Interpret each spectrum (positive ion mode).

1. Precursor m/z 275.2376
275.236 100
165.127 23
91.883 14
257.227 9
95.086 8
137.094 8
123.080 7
Fragments: 257.227 C19H29+, 165.127 C11H17O+, 95.086 C7H11+. Composition C19H31O+; not identified further. Estimated probability 0.97. Retention time: 4780 s.
Ranked candidates for C19H30O [M+H]+: CC12CCCC1C1CCC3C(=O)CCCC3(C)C1CC2 (0.16) | CC12CCCC1C1CCC3CC(=O)CCC3(C)C1CC2 (0.12) | CC12CCCC1C1CCC3CCC(=O)CC3(C)C1CC2 (0.07) | none of these (0.65)

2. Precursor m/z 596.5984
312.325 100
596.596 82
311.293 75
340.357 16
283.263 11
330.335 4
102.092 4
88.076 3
Peaks explained: 340.357 C22H46NO+, 312.325 C20H42NO+, 311.293 C20H39O2+. Composition C38H78NO3+; not identified further. Class: Fatty Acyls. Estimated probability 1.00. Retention time: 4826 s.

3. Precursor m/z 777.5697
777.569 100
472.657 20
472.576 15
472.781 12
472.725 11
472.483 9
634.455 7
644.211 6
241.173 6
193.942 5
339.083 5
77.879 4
No confident match or formula. Retention time: 4930 s.

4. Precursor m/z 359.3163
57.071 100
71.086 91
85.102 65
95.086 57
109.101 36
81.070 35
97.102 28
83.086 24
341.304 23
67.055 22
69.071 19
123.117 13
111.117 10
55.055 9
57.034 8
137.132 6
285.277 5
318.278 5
Assigned ions: 95.086 C7H11+, 85.102 C6H13+, 71.086 C5H11+, 57.071 C4H9+. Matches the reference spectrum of MG 18:0: C21H42O4, ion [M+H]+. Branching and the place of the chain on the backbone are not determined. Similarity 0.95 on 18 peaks. Retention time: 4842 s.

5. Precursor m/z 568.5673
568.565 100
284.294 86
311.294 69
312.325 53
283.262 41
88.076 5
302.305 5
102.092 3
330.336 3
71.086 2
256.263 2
Main product ions: 311.294 C20H39O2+, 284.294 C18H38NO+. Composition C36H74NO3+; not identified further. Estimated probability 0.99. Retention time: 4775 s.

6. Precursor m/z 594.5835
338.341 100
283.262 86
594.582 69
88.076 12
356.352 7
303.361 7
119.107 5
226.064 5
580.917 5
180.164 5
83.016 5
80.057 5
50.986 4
Assigned ions: 356.352 C22H46NO2+, 338.341 C22H44NO+, 283.262 C18H35O2+, 119.107 C6H15O2+, 88.076 C4H10NO+. Composition C38H76NO3+; not identified further. Estimated probability 0.98. Retention time: 4783 s.

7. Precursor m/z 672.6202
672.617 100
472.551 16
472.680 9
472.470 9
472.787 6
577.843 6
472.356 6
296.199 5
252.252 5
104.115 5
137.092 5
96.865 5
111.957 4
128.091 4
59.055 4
No confident match or formula. Retention time: 4821 s.

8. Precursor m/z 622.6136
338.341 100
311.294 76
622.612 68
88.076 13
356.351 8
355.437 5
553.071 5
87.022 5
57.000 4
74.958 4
Fragment formulas: 356.351 C22H46NO2+, 338.341 C22H44NO+, 311.294 C20H39O2+, 88.076 C4H10NO+. Composition C40H80NO3+; not identified further. Class: Fatty Acyls. Estimated probability 1.00. Retention time: 4835 s.

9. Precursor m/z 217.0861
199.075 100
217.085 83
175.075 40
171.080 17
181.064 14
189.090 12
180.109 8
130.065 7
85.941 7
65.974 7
Assigned ions: 199.075 C13H11O2+, 189.090 C12H13O2+, 181.064 C13H9O+, 175.075 C11H11O2+, 171.080 C12H11O+. Composition C13H13O3+; not identified further. Estimated probability 1.00. Retention time: 5315 s.

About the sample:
Source: Streptomyces coelicolor
Acquired on: Diones UltiMate 3000
Preparation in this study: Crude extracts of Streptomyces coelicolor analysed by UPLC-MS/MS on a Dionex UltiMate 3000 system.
Title: Streptomyces data August 2019
Accession: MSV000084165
